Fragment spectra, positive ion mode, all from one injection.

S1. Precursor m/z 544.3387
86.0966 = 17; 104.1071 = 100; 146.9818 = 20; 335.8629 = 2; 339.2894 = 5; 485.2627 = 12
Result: Fragments: 146.9818 C2H5NaO4P+, 104.1071 C5H14NO+. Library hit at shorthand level: LPC 18:1 | C26H52NO7P | [M+Na]+. Compound class: lysophosphatidylcholine. RT = 316 s

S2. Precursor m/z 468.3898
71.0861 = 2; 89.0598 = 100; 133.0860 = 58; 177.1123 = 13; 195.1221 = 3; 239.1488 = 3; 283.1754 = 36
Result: Ion C24H54NO7+, likely [M+NH4]+ of C24H50O7; structure open. Class: Organooxygen compounds. RT = 340 s.
Chance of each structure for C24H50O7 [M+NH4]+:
Hexaethylene glycol monododecyl ether, CCCCCCCCCCCCOCCOCCOCCOCCOCCOCCO: 15%
CCCCCCCCCCC(C)OCCOCCOCCOCCOCCOCCO (in silico): 5%
CCCCCCCC(CCCC)OCCOCCOCCOCCOCCOCCO: 4%
other: 76%

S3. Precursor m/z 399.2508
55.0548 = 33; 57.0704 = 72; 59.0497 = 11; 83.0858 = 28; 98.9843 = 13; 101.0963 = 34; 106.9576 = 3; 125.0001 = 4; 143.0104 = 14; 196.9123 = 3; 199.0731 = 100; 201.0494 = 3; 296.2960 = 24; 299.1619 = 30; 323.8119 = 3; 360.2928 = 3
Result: Main product ions: 199.0731 C6H16O5P+, 101.0963 C6H13O+, 57.0704 C4H9+, 55.0548 C4H7+. [M+H]+ of C18H39O7P: Tri(butoxyethyl)phosphate, CCCCOCCOP(=O)(OCCOCCCC)OCCOCCCC. Class: Organic phosphoric acids and derivatives. RT = 322 s.
Chance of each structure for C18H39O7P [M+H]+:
Tri(butoxyethyl)phosphate, CCCCOCCOP(=O)(OCCOCCCC)OCCOCCCC: 97%
other: 3%

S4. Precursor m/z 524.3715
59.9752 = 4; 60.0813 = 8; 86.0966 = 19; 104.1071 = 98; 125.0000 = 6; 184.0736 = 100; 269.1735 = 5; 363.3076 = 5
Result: Fragment formulas: 184.0736 C5H15NO4P+, 104.1071 C5H14NO+. Lipid: LPC 18:0 (C26H54NO7P, [M+H]+). RT = 349 s

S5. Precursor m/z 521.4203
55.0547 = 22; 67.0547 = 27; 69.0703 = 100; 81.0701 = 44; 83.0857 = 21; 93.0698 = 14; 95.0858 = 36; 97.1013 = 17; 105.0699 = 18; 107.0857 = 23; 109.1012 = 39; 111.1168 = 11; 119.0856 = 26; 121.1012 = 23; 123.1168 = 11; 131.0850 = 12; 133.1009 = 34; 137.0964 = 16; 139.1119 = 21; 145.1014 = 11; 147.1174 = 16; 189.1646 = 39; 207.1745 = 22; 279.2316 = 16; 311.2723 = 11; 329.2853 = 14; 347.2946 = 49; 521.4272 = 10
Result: Fragment formulas: 347.2946 C23H39O2+, 189.1646 C14H21+, 81.0701 C6H9+, 69.0703 C5H9+. Ion C32H57O5+, likely [M+H]+ of C32H56O5; structure open. RT = 354 s

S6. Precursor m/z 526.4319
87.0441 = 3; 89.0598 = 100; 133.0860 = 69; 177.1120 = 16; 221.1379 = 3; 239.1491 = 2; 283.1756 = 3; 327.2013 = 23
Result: Ion C27H60NO8+, likely [M+NH4]+ of C27H56O8; structure open. RT = 359 s.
Chance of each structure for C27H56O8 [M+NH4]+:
CCCCCCCCCCCCCOCCOCCOCCOCCOCCOCCOCCO: 19%
CCCCCCCCCCCC(C)OCCOCCOCCOCCOCCOCCOCCO (in silico): 10%
other: 71%

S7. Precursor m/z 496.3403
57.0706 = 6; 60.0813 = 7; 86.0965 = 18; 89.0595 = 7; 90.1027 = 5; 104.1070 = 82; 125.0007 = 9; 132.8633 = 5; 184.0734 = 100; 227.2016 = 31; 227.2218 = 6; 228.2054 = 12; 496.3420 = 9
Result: Fragment formulas: 184.0734 C5H15NO4P+, 104.1070 C5H14NO+. lysophosphatidylcholine; LPC 16:0; C24H50NO7P; [M+H]+. RT = 321 s

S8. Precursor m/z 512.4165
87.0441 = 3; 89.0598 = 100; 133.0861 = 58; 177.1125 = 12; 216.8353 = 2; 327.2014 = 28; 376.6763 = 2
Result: Fragments: 327.2014 C14H31O8+, 177.1125 C8H17O4+, 133.0861 C6H13O3+, 89.0598 C4H9O2+. Ion C26H58NO8+, likely [M+NH4]+ of C26H54O8; structure open. Class: Organooxygen compounds. RT = 339 s.
Chance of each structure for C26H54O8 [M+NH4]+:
Dodecylheptaglycol, CCCCCCCCCCCCOCCOCCOCCOCCOCCOCCOCCO: 30%
CCCCCCCCCCC(C)OCCOCCOCCOCCOCCOCCOCCO (in silico): 5%
other: 65%

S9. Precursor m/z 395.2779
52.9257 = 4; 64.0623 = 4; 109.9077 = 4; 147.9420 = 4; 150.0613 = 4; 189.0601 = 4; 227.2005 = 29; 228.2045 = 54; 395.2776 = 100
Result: Unknown. RT = 330 s

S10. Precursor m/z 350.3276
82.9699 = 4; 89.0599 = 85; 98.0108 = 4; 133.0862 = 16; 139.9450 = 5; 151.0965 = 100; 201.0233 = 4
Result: Ion C19H44NO4+, likely [M+NH4]+ of C19H40O4; structure open. Class: Organooxygen compounds. RT = 361 s.
Chance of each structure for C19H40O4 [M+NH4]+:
2-[2-(2-tridecoxyethoxy)ethoxy]ethanol, CCCCCCCCCCCCCOCCOCCOCCO: 50%
2-[2-(2-tridecan-2-yloxyethoxy)ethoxy]ethanol, CCCCCCCCCCCC(C)OCCOCCOCCO: 9%
other: 41%

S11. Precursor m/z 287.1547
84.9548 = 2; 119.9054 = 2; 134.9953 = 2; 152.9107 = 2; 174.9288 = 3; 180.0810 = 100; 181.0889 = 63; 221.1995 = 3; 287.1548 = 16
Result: Ion C20H19N2+, likely [M+H]+ of C20H18N2; structure open. RT = 331 s

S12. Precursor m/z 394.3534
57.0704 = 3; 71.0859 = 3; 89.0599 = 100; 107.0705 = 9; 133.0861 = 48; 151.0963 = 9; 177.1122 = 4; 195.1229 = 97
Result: Assigned ions: 195.1229 C8H19O5+, 151.0963 C6H15O4+, 107.0705 C4H11O3+. Ion C21H48NO5+, likely [M+NH4]+ of C21H44O5; structure open. RT = 360 s.
Chance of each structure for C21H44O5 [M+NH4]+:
2-[2-[2-(2-tridecoxyethoxy)ethoxy]ethoxy]ethanol, CCCCCCCCCCCCCOCCOCCOCCOCCO: 13%
2-[2-[2-(2-tridecan-7-yloxyethoxy)ethoxy]ethoxy]ethanol, CCCCCCC(CCCCCC)OCCOCCOCCOCCO: 6%
CCCCCCCCCCCC(C)OCCOCCOCCOCCO (in silico): 4%
other: 77%

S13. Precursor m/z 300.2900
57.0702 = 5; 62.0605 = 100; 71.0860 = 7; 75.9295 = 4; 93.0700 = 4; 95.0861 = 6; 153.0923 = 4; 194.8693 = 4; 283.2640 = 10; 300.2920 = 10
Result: Neutral losses: H3N (ammonia) to 283.2640. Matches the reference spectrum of Palmitoylethanolamide. Formula C18H37NO2, ion [M+H]+, structure CCCCCCCCCCCCCCCC(=O)NCCO. Lipid shorthand: NAE 16:0. Chain, branch and double-bond positions are not determined. RT = 355 s

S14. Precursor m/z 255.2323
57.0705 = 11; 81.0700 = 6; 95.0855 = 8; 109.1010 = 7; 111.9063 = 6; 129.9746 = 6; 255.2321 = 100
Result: Main product ions: 109.1010 C8H13+, 95.0855 C7H11+, 57.0705 C4H9+. The ion is C16H31O2+. RT = 350 s.
Chance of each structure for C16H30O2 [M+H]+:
7Z-Tetradecenyl acetate, CCCCCCC=CCCCCCCOC(C)=O: 19%
other: 81%

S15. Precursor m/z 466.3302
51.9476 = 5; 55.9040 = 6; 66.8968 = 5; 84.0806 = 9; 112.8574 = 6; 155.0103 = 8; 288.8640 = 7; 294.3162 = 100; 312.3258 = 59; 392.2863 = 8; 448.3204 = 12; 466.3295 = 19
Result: Main product ions: 448.3204 C23H47NO5P+, 312.3258 C20H42NO+, 294.3162 C20H40N+. Ion C23H49NO6P+, likely [M+H]+ of C23H48NO6P; structure open. Class: Glycerophospholipids. RT = 344 s

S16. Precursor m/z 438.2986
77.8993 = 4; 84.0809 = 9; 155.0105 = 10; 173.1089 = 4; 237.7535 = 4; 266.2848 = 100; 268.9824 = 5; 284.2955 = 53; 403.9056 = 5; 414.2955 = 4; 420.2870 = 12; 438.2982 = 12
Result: Assigned ions: 420.2870 C21H43NO5P+, 284.2955 C18H38NO+, 266.2848 C18H36N+, 155.0105 C3H8O5P+. C21H44NO6P, seen as [M+H]+: LPE O-16:1. RT = 315 s

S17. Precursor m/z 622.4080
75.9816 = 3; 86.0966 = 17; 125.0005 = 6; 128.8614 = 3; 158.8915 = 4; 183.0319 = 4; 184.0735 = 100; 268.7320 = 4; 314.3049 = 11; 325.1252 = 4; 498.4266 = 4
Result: Peaks explained: 314.3049 C19H40NO2+, 184.0735 C5H15NO4P+, 125.0005 C2H6O4P+, 86.0966 C5H12N+. Ion C31H61NO9P+, likely [M]+ of C31H61NO9P; structure open. Class: Glycerophospholipids. RT = 361 s

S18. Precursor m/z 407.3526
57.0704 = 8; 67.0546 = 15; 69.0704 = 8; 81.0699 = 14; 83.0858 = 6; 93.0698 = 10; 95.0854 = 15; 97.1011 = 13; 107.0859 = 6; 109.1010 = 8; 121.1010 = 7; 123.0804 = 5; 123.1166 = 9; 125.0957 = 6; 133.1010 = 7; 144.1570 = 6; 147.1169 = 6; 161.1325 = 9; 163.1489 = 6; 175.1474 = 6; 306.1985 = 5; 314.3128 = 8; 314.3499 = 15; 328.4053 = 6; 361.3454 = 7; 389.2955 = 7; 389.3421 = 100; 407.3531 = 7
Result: Assigned ions: 389.3421 C26H45O2+, 67.0546 C5H7+. The ion is C26H47O3+. RT = 363 s

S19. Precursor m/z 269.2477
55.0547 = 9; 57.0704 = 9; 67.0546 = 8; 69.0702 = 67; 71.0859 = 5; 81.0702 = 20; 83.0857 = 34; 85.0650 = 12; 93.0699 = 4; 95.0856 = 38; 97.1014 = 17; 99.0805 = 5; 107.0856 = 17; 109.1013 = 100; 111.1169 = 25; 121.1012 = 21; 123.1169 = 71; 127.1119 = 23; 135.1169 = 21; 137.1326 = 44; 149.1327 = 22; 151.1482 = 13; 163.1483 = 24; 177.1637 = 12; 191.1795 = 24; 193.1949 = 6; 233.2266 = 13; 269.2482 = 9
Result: Assigned ions: 123.1169 C9H15+, 109.1013 C8H13+, 69.0702 C5H9+. Ion C17H33O2+, likely [M+H]+ of C17H32O2; structure open. RT = 324 s.
Chance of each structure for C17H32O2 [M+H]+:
CC(O)CC1C(C)(O)CCC2C(C)(C)CCCC21C: 16%
other: 84%

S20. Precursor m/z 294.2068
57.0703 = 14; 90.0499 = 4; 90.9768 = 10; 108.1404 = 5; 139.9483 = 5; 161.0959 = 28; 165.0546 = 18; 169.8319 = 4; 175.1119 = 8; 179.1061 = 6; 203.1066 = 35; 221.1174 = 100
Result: Fragment formulas: 221.1174 C13H17O3+, 161.0959 C11H13O+. The ion is C17H28NO3+. Class: Benzene and substituted derivatives. RT = 315 s

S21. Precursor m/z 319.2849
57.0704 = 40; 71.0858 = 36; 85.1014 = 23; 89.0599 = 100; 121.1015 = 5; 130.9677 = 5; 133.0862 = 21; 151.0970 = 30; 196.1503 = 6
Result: Peaks explained: 151.0970 C6H15O4+, 71.0858 C5H11+, 57.0704 C4H9+. [M+H]+, C18H38O4, CCCCCCCCCCCCOCCOCCOCCO, Triethylene Glycol Monododecyl Ether [level 2] Branching and double-bond position are not determined by this spectrum. RT = 348 s

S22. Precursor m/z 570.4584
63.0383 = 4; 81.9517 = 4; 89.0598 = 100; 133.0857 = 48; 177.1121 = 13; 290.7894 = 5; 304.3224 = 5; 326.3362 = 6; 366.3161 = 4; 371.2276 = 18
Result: Ion C29H64NO9+, likely [M+NH4]+ of C29H60O9; structure open. Class: Organooxygen compounds. RT = 358 s.
Chance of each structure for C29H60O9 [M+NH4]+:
CCCCCCCCCCCC(C)OCCOCCOCCOCCOCCOCCOCCOCCO: 26%
CCCCCCCCCCCCCOCCOCCOCCOCCOCCOCCOCCOCCO: 14%
CCCCCCCCCCC(CC)OCCOCCOCCOCCOCCOCCOCCOCCO (in silico): 4%
CCCCCCC(CCCCCC)OCCOCCOCCOCCOCCOCCOCCOCCO (in silico): 3%
other: 53%

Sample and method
Source: Homo sapiens
Instrument: Q Exactive
Clinical group: osteoarthritis
Material: plasma
Project: 05122022 Osteoarthritis plasma
MassIVE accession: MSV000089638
